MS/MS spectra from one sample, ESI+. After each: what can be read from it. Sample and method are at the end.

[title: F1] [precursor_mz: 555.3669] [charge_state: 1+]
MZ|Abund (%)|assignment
69.0709|28.3|
81.0705|8.3|C6H9+
89.0604|11.7|
128.0446|12.0|
141.1135|23.8|
145.0498|25.9|C6H9O4+
176.1158|7.2|
219.1248|6.6|
249.1622|11.7|C19H21+
250.1736|8.6|
251.1793|22.0|C19H23+
252.1839|7.9|
253.1506|8.6|
268.1794|7.8|
289.1183|8.3|
305.2236|8.9|
375.3044|100.0|C28H39+
376.3062|11.1|
391.2955|7.4|
393.2084|11.5|
537.3544|6.5|C34H49O5+
539.4171|10.2|
$$$$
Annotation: Composition C34H51O6+; not identified further. Retention time: 8.4 min.

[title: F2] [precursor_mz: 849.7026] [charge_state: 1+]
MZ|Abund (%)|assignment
57.0690|4.0|C4H9+
60.0817|12.1|C3H10N+
72.0890|3.1|
86.0961|14.1|C5H12N+
93.0701|3.0|
98.0954|4.9|C6H12N+
125.0000|10.1|C2H6O4P+
166.0616|5.8|C5H13NO3P+
184.0728|100.0|C5H15NO4P+
185.0771|11.1|
211.1458|4.2|C9H24O3P+
246.0465|2.0|
$$$$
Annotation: Composition C47H98N2O8P+; not identified further. Retention time: 8.4 min.

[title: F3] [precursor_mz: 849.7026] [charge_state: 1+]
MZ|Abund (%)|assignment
60.0809|9.0|C3H10N+
86.0967|32.1|C5H12N+
104.1049|3.7|
112.0735|2.5|
125.0003|10.6|C2H6O4P+
125.0569|5.1|
147.1174|5.0|C11H15+
184.0728|100.0|C5H15NO4P+
184.1057|2.5|
185.0726|7.0|
199.1306|4.5|
290.0801|2.7|
313.2181|3.3|
582.1068|2.2|
$$$$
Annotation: Composition C47H98N2O8P+; not identified further. Retention time: 8.4 min.

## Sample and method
Sample origin: Tolypocladium inflatum
Mass spectrometer: 6545 Q-TOF LC/MS
Preparation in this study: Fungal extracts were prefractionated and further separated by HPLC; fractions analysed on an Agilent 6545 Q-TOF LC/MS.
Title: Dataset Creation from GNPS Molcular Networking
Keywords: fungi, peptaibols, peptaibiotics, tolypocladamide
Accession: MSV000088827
